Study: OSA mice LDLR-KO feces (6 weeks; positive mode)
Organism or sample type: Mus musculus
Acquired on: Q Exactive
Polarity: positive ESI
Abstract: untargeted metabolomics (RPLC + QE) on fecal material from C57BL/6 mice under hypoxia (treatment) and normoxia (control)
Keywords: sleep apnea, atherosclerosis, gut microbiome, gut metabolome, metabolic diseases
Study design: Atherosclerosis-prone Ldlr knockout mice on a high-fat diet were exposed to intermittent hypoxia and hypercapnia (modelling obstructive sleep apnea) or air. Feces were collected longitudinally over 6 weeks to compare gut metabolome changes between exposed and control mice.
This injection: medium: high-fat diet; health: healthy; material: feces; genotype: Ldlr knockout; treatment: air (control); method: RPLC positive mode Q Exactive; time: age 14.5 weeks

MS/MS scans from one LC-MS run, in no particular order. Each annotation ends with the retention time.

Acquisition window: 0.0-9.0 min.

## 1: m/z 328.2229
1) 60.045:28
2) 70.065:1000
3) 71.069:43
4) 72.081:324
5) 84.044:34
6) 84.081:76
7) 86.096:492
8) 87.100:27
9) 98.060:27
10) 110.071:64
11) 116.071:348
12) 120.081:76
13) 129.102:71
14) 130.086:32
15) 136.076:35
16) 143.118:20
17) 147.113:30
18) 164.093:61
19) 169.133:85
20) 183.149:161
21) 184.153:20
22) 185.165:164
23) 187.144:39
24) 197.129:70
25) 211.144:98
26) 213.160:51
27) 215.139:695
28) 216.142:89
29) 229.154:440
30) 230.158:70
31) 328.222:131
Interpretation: C16H30N3O4+; most likely C16H29N3O4 as [M+H]+. No structure assigned. tR 1.88 min.
Peak assignments: 70.065: C4H8N+; 72.081: C4H10N+; 84.081: C5H10N+; 86.096: C5H12N+; 110.071: C5H8N3+; 116.071: C5H10NO2+; 120.081: C8H10N+; 129.102: C6H13N2O+; 164.093: C6H14NO4+; 169.133: C9H17N2O+; 183.149: C10H19N2O+; 185.165: C10H21N2O+; 197.129: C10H17N2O2+; 211.144: C11H19N2O2+; 213.160: C11H21N2O2+; 215.139: C10H19N2O3+; 229.154: C11H21N2O3+ (loss of C5H9NO); 328.222: precursor

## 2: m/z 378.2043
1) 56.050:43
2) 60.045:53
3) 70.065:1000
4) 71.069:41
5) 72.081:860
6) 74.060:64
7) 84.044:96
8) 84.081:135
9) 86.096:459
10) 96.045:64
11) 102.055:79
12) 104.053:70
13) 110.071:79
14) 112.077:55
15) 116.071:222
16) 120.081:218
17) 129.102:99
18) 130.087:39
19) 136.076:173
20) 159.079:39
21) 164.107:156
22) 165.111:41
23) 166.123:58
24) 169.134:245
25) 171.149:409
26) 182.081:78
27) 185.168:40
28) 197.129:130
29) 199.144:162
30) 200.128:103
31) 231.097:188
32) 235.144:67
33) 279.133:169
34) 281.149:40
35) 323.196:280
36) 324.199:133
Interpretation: C19H28N3O5+; most likely C19H27N3O5 as [M+H]+. No structure assigned. tR 1.68 min.
Peak assignments: 56.050: C3H6N+; 60.045: C2H6NO+; 70.065: C4H8N+; 72.081: C4H10N+; 74.060: C3H8NO+; 84.044: C4H6NO+; 84.081: C5H10N+; 86.096: C5H12N+; 96.045: C5H6NO+; 102.055: C4H8NO2+; 110.071: C5H8N3+; 116.071: C5H10NO2+; 120.081: C8H10N+; 129.102: C6H13N2O+; 136.076: C8H10NO+; 164.107: C10H14NO+; 166.123: C10H16NO+; 169.134: C9H17N2O+; 171.149: C9H19N2O+; 182.081: C9H12NO3+; 197.129: C10H17N2O2+; 199.144: C10H19N2O2+; 200.128: C10H18NO3+; 231.097: C9H15N2O5+; 235.144: C13H19N2O2+; 279.133: C14H19N2O4+ (loss of C5H9NO); 323.196: C17H27N2O4+ (loss of C2HNO)

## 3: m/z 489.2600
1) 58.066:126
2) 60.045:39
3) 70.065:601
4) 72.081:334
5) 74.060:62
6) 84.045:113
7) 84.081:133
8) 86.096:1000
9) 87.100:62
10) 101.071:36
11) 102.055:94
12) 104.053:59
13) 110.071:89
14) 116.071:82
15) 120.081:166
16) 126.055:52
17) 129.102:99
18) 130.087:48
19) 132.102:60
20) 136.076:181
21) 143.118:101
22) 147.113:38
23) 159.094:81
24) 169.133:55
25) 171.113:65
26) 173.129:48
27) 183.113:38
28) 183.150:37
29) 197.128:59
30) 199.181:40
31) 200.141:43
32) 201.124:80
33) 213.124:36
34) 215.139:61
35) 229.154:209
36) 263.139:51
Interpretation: The ion is C21H37N4O9+. tR 2.45 min.
Peak assignments: 58.066: C3H8N+; 70.065: C4H8N+; 72.081: C4H10N+; 74.060: C3H8NO+; 84.045: C4H6NO+; 84.081: C5H10N+; 86.096: C5H12N+; 102.055: C4H8NO2+; 110.071: C5H8N3+; 116.071: C5H10NO2+; 120.081: C8H10N+; 126.055: C6H8NO2+; 129.102: C6H13N2O+; 130.087: C6H12NO2+; 132.102: C6H14NO2+; 136.076: C8H10NO+; 143.118: C7H15N2O+; 169.133: C9H17N2O+; 171.113: C8H15N2O2+; 173.129: C8H17N2O2+; 197.128: C10H17N2O2+; 199.181: C11H23N2O+; 201.124: C9H17N2O3+; 215.139: C10H19N2O3+; 229.154: C11H21N2O3+; 263.139: C14H19N2O3+

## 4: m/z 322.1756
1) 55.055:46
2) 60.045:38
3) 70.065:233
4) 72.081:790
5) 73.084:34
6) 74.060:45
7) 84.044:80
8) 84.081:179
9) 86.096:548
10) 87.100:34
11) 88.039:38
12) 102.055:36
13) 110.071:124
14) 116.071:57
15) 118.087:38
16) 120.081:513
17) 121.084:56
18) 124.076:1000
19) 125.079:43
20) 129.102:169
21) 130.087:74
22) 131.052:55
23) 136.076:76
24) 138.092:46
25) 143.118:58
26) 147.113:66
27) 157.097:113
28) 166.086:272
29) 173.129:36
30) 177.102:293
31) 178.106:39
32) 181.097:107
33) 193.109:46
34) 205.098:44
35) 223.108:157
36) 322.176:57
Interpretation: C16H24N3O4+; most likely C16H23N3O4 as [M+H]+. No structure assigned. tR 2.07 min.
Candidates for C16H23N3O4 [M+H]+, with the chance of each: Val-Gly-Phe, CC(C)C(N)C(=O)NCC(=O)NC(Cc1ccccc1)C(=O)O, p=0.48; other, p=0.52
Peak assignments: 55.055: C4H7+; 70.065: C4H8N+; 72.081: C4H10N+; 74.060: C3H8NO+; 84.044: C4H6NO+; 84.081: C5H10N+; 86.096: C5H12N+; 110.071: C5H8N3+; 116.071: C5H10NO2+; 120.081: C8H10N+; 124.076: C7H10NO+; 129.102: C6H13N2O+; 130.087: C6H12NO2+; 136.076: C8H10NO+; 138.092: C8H12NO+; 143.118: C7H15N2O+; 147.113: C6H15N2O2+; 157.097: C7H13N2O2+; 166.086: C9H12NO2+; 177.102: C10H13N2O+; 181.097: C9H13N2O2+; 205.098: C11H13N2O2+; 223.108: C11H15N2O3+ (loss of C5H9NO); 322.176: precursor

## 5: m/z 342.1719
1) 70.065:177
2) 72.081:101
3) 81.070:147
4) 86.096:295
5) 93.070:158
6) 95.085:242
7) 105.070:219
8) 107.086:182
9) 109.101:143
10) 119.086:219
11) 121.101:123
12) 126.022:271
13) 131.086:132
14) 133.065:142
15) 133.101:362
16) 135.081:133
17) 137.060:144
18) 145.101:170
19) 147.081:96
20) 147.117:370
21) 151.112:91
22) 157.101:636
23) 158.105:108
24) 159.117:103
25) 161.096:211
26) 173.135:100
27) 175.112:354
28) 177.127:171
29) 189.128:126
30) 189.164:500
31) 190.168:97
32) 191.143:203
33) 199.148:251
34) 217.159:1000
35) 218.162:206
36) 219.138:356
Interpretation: The ion is C17H28NO4S+. tR 2.98 min.
Peak assignments: 70.065: C4H8N+; 72.081: C4H10N+; 81.070: C6H9+; 86.096: C5H12N+; 93.070: C7H9+; 95.085: C7H11+; 105.070: C8H9+; 107.086: C8H11+; 109.101: C8H13+; 119.086: C9H11+; 121.101: C9H13+; 126.022: C2H8NO3S+; 131.086: C10H11+; 133.065: C9H9O+; 133.101: C10H13+; 135.081: C9H11O+; 137.060: C8H9O2+; 145.101: C11H13+; 147.081: C10H11O+; 147.117: C11H15+; 151.112: C10H15O+; 157.101: C12H13+; 159.117: C12H15+; 161.096: C11H13O+; 173.135: C10H21S+; 175.112: C12H15O+; 177.127: C12H17O+; 189.128: C13H17O+; 189.164: C14H21+; 191.143: C13H19O+; 199.148: C15H19+; 217.159: C15H21O+; 219.138: C14H19O2+

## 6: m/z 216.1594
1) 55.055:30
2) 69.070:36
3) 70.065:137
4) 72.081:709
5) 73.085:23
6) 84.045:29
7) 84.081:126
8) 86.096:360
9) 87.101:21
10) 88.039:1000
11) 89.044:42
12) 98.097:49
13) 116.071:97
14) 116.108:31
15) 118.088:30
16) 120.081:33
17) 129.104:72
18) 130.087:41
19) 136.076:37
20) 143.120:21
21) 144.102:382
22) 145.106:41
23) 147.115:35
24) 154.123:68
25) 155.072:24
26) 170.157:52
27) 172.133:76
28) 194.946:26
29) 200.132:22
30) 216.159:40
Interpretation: C11H22NO3+; most likely C11H21NO3 as [M+H]+. No structure assigned. Class: Carboxylic acids and derivatives. tR 1.15 min.
Candidates for C11H21NO3 [M+H]+, with the chance of each: CC(=O)CC(C)NC(CC(C)C)C(=O)O, p=0.11; other, p=0.89
Peak assignments: 70.065: C4H8N+; 72.081: C4H10N+; 84.081: C5H10N+; 86.096: C5H12N+; 88.039: C3H6NO2+; 98.097: C6H12N+; 116.071: C5H10NO2+; 130.087: C6H12NO2+ (loss of C5H10O); 144.102: C7H14NO2+ (loss of C4H8O); 154.123: C9H16NO+ (loss of C2H6O2); 172.133: C9H18NO2+ (loss of C2H4O); 216.159: precursor

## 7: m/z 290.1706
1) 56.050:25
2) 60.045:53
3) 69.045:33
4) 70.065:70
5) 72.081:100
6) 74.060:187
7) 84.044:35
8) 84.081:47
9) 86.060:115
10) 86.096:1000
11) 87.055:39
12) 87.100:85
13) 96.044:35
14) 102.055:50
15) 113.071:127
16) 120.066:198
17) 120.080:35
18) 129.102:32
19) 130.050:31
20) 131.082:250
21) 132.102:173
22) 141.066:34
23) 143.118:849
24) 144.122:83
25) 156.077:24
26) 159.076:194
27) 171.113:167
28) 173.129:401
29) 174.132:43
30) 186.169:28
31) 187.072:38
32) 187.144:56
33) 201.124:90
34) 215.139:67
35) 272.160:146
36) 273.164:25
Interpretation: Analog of Ser-Ile (CCC(C)C(NC(=O)C(N)CO)C(=O)O); mass difference +71.0371, +C3H5NO. (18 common, 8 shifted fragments) Formula C12H23N3O5, [M+H]+. Treat the relationship as a lead only. tR 0.67 min.
Peak assignments: 56.050: C3H6N+; 60.045: C2H6NO+; 70.065: C4H8N+; 72.081: C4H10N+; 74.060: C3H8NO+; 84.044: C4H6NO+; 84.081: C5H10N+; 86.096: C5H12N+; 87.055: C3H7N2O+; 102.055: C4H8NO2+; 120.066: C4H10NO3+; 130.050: C5H8NO3+; 131.082: C5H11N2O2+; 132.102: C6H14NO2+; 143.118: C7H15N2O+; 156.077: C6H10N3O2+; 159.076: C6H11N2O3+; 171.113: C8H15N2O2+; 173.129: C8H17N2O2+; 201.124: C9H17N2O3+ (loss of C3H7NO2); 215.139: C10H19N2O3+ (loss of C2H5NO2); 272.160: C12H22N3O4+ (loss of H2O)

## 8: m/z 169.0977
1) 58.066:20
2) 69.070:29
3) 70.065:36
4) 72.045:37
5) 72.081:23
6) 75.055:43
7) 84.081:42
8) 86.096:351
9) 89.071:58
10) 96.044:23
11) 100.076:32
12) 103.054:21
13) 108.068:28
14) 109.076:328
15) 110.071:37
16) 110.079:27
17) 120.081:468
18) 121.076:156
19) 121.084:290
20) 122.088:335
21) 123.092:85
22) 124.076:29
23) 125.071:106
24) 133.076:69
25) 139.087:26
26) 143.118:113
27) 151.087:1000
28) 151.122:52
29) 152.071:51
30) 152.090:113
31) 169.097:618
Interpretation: C8H13N2O2+; most likely C8H12N2O2 as [M+H]+. No structure assigned. tR 0.62 min.
Candidates for C8H12N2O2 [M+H]+, with the chance of each: 2-[5-(2-hydroxyethyl)pyrazin-2-yl]ethanol, OCCc1cnc(CCO)cn1, p=0.11; other, p=0.89
Peak assignments: 75.055: C2H7N2O+ (loss of C6H6O); 84.081: C5H10N+ (loss of C3H3NO2); 86.096: C5H12N+ (loss of C3HNO2); 89.071: C3H9N2O+ (loss of C5H4O); 109.076: C6H9N2+ (loss of C2H4O2); 121.076: C7H9N2+ (loss of CH4O2); 125.071: C6H9N2O+ (loss of C2H4O); 133.076: C8H9N2+ (loss of 2 H2O); 151.087: C8H11N2O+ (loss of H2O); 152.071: C8H10NO2+ (loss of NH3); 169.097: precursor

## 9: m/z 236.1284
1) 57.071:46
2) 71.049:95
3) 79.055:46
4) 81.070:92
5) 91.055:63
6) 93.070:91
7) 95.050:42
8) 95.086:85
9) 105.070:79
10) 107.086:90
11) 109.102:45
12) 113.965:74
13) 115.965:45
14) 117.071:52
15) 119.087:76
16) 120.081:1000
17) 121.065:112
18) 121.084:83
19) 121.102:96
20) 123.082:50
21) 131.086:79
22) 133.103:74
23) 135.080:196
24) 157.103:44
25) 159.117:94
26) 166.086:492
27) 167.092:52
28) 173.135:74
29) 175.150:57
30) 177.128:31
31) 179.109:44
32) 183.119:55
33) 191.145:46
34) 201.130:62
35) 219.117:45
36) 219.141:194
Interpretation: [M+H]+ of Phe-C4:0 (C13H17NO3); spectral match. CCCC(=O)NC(Cc1ccccc1)C(=O)O. tR 3.17 min.
Peak assignments: 71.049: C4H7O+ (*C(=O)CCC); 79.055: C6H7+ (*c1ccccc1); 81.070: C6H9+; 91.055: C7H7+ benzyl/tropylium; 93.070: C7H9+ (*Cc1ccccc1); 95.086: C7H11+; 105.070: C8H9+; 107.086: C8H11+; 109.102: C8H13+; 120.081: C8H10N+ phenylalanine immonium; 121.065: C8H9O+; 121.102: C9H13+; 123.082: C8H11O+; 131.086: C10H11+; 135.080: C9H11O+; 159.117: C12H15+ (loss of CH3NO3); 166.086: C9H12NO2+ (*NC(Cc1ccccc1)C(=O)O); 177.128: C12H17O+ (loss of CHNO2)

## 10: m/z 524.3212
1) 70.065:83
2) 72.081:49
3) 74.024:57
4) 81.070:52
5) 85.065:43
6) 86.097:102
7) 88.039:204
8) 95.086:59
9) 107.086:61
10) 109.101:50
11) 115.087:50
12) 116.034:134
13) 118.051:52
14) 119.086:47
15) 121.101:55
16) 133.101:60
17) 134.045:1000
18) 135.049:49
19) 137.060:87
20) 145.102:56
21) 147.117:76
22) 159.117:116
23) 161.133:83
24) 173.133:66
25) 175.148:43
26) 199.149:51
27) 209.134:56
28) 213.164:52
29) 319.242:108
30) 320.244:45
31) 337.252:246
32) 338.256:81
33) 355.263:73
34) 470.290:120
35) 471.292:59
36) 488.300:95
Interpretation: C28H46NO8+; most likely C28H45NO8 as [M+H]+. No structure assigned. tR 3.45 min.
Peak assignments: 70.065: C4H8N+; 72.081: C4H10N+; 74.024: C2H4NO2+; 81.070: C6H9+; 85.065: C5H9O+; 86.097: C5H12N+; 88.039: C3H6NO2+; 95.086: C7H11+; 107.086: C8H11+; 109.101: C8H13+; 116.034: C4H6NO3+; 118.051: C4H8NO3+; 119.086: C9H11+; 121.101: C9H13+; 133.101: C10H13+; 134.045: C4H8NO4+; 137.060: C8H9O2+; 145.102: C11H13+; 147.117: C11H15+; 159.117: C12H15+; 161.133: C12H17+; 173.133: C13H17+; 175.148: C13H19+; 199.149: C15H19+; 209.134: C16H17+; 213.164: C16H21+; 355.263: C24H35O2+; 470.290: C28H40NO5+ (loss of 3 H2O); 488.300: C28H42NO6+ (loss of 2 H2O)

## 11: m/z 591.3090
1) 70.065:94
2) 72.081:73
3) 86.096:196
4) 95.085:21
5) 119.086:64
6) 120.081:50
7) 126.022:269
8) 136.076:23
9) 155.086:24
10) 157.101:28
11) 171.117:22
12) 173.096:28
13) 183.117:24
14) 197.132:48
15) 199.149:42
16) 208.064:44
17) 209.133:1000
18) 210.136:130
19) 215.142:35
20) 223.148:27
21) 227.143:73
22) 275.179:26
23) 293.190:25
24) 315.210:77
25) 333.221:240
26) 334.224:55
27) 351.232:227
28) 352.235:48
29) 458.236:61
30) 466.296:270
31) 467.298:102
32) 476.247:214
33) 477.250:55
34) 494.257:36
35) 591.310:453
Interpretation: The ion is C31H47N2O7S+. tR 2.93 min.
Peak assignments: 70.065: C4H8N+; 72.081: C4H10N+; 86.096: C5H12N+; 119.086: C9H11+; 120.081: C8H10N+; 126.022: C2H8NO3S+; 197.132: C15H17+; 199.149: C15H19+; 208.064: C7H14NO4S+; 227.143: C16H19O+; 591.310: precursor

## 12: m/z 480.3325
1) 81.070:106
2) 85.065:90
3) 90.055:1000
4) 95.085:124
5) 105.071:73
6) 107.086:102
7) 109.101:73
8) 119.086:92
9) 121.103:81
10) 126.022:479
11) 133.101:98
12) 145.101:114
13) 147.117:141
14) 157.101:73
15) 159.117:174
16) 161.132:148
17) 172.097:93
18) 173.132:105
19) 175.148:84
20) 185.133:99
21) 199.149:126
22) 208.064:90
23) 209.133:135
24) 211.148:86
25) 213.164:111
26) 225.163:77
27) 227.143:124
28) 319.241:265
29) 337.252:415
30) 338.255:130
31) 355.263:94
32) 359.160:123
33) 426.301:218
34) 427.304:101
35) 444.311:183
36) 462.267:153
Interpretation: C27H46NO6+; most likely C27H45NO6 as [M+H]+. No structure assigned. tR 3.63 min.
Peak assignments: 81.070: C6H9+; 85.065: C5H9O+; 90.055: C3H8NO2+; 95.085: C7H11+; 105.071: C8H9+; 107.086: C8H11+; 109.101: C8H13+; 119.086: C9H11+; 133.101: C10H13+; 145.101: C11H13+; 147.117: C11H15+; 157.101: C12H13+; 159.117: C12H15+; 161.132: C12H17+; 172.097: C8H14NO3+; 173.132: C13H17+; 175.148: C13H19+; 185.133: C14H17+; 199.149: C15H19+; 209.133: C16H17+; 211.148: C16H19+; 213.164: C16H21+; 225.163: C17H21+; 227.143: C16H19O+; 319.241: C24H31+; 337.252: C24H33O+; 355.263: C24H35O2+; 426.301: C27H40NO3+ (loss of 3 H2O); 444.311: C27H42NO4+ (loss of 2 H2O)

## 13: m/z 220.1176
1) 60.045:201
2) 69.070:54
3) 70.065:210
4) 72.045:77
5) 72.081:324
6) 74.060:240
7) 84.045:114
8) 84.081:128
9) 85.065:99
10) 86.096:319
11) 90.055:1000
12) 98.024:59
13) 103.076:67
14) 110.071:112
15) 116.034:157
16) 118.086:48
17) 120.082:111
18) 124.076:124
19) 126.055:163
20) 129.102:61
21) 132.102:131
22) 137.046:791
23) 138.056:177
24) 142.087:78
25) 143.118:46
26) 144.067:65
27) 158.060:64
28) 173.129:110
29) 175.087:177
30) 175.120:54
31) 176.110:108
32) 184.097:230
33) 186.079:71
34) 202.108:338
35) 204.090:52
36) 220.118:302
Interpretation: C9H18NO5+; most likely C9H17NO5 as [M+H]+. No structure assigned. tR 0.92 min.
Candidates for C9H17NO5 [M+H]+, with the chance of each: pantothenic acid, CC(C)(CO)C(O)C(=O)NCCC(=O)O, p=0.36; 2-[(2,4-dihydroxy-3,3-dimethylbutanoyl)amino]propanoic acid, CC(NC(=O)C(O)C(C)(C)CO)C(=O)O, p=0.05; other, p=0.59
Peak assignments: 60.045: C2H6NO+; 69.070: C5H9+; 70.065: C4H8N+; 72.045: C3H6NO+; 72.081: C4H10N+; 74.060: C3H8NO+; 84.045: C4H6NO+; 84.081: C5H10N+; 85.065: C5H9O+; 86.096: C5H12N+; 90.055: C3H8NO2+; 98.024: C4H4NO2+; 103.076: C5H11O2+; 116.034: C4H6NO3+; 118.086: C5H12NO2+; 124.076: C7H10NO+ (loss of C2H8O4); 126.055: C6H8NO2+ (loss of C3H10O3); 132.102: C6H14NO2+ (loss of C3H4O3); 138.056: C7H8NO2+ (loss of C2H10O3); 142.087: C7H12NO2+ (loss of C2H6O3); 184.097: C9H14NO3+ (loss of 2 H2O); 202.108: C9H16NO4+ (loss of H2O); 220.118: precursor

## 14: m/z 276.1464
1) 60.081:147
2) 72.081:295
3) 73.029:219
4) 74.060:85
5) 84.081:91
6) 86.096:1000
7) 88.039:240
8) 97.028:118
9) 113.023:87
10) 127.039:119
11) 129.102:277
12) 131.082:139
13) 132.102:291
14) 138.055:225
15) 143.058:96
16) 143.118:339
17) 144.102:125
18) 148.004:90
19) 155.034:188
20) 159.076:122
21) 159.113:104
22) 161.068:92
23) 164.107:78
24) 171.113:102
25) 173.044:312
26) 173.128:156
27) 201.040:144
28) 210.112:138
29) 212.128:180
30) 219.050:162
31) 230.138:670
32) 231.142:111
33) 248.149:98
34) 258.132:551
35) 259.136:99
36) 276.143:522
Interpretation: The ion is C12H22NO6+. tR 0.46 min.
Peak assignments: 60.081: C3H10N+; 72.081: C4H10N+; 73.029: C3H5O2+; 74.060: C3H8NO+; 84.081: C5H10N+; 86.096: C5H12N+; 88.039: C3H6NO2+; 97.028: C5H5O2+; 113.023: C5H5O3+; 127.039: C6H7O3+; 132.102: C6H14NO2+; 138.055: C7H8NO2+; 144.102: C7H14NO2+; 164.107: C10H14NO+; 173.044: C7H9O5+; 210.112: C11H16NO3+ (loss of CH6O3); 212.128: C11H18NO3+ (loss of CH2O2 + H2O); 230.138: C11H20NO4+ (loss of CH2O2); 248.149: C11H22NO5+ (loss of CO); 258.132: C12H20NO5+ (loss of H2O); 276.143: precursor

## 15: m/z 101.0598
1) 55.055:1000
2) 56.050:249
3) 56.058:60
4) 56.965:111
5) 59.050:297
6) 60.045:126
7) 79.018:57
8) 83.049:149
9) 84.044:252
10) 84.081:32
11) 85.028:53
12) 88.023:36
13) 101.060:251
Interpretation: The ion is C5H9O2+. May be an in-source fragment. tR 0.66 min.
Peak assignments: 55.055: C4H7+ (loss of CH2O2); 59.050: C3H7O+ (loss of C2H2O); 83.049: C5H7O+ (loss of H2O); 85.028: C4H5O2+ (loss of CH4); 101.060: precursor

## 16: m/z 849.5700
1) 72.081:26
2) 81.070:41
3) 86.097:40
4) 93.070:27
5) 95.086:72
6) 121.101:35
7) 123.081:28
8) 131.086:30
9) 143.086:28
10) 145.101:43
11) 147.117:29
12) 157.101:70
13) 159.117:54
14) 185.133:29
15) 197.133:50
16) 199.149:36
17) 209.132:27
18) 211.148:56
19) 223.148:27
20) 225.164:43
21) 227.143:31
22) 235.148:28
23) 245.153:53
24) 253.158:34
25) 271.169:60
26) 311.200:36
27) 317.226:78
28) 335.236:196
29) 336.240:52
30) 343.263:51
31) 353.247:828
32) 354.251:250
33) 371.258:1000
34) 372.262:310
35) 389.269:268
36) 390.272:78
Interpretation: The ion is C48H81O12+. tR 3.43 min.
Candidates for C24H40O6 [2M+H]+, with the chance of each: CC(CCC(=O)O)C1CCC2C3C(O)C(O)C4CC(O)CCC4(C)C3CC(O)C12C, p=0.19; 2b-Hydroxycholate, CC(CCC(=O)O)C1CCC2C3C(O)CC4CC(O)C(O)CC4(C)C3CC(O)C12C, p=0.03; other, p=0.78
Peak assignments: 81.070: C6H9+; 95.086: C7H11+; 145.101: C11H13+; 157.101: C12H13+; 159.117: C12H15+; 197.133: C15H17+; 211.148: C16H19+; 225.164: C17H21+; 245.153: C16H21O2+; 271.169: C18H23O2+; 317.226: C24H29+; 335.236: C24H31O+; 343.263: C23H35O2+; 353.247: C24H33O2+; 371.258: C24H35O3+; 389.269: C24H37O4+

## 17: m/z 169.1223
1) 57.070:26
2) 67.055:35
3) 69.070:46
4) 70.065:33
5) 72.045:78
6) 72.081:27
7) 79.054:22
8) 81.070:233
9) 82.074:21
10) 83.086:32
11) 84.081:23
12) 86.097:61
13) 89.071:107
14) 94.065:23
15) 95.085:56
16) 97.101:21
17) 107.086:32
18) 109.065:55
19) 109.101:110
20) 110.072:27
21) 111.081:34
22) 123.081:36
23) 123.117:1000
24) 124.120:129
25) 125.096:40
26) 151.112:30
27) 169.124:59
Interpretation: C10H17O2+; most likely C10H16O2 as [M+H]+. No structure assigned. tR 2.06 min.
Candidates for C10H16O2 [M+H]+, with the chance of each: Geranic acid, CC(C)=CCCC(C)=CC(=O)O, p=0.11; Chrysanthemic acid, CC(C)=CC1C(C(=O)O)C1(C)C, p=0.07; CC1COC(=O)C2C(C)CCC12, p=0.06; other, p=0.76
Peak assignments: 69.070: C5H9+; 81.070: C6H9+ (loss of C4H8O2); 95.085: C7H11+ (loss of C3H6O2); 109.065: C7H9O+ (loss of C3H8O); 109.101: C8H13+ (loss of C2H4O2); 123.117: C9H15+ (loss of CH2O2)

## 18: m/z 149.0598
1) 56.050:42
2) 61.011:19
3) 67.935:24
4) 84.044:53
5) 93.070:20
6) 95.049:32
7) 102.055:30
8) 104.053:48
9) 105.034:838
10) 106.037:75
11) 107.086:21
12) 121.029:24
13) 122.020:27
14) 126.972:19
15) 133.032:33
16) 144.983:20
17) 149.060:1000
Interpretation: The ion is C9H9O2+. May be an in-source fragment. tR 2.97 min.
Peak assignments: 105.034: C7H5O+ (loss of C2H4O); 149.060: precursor
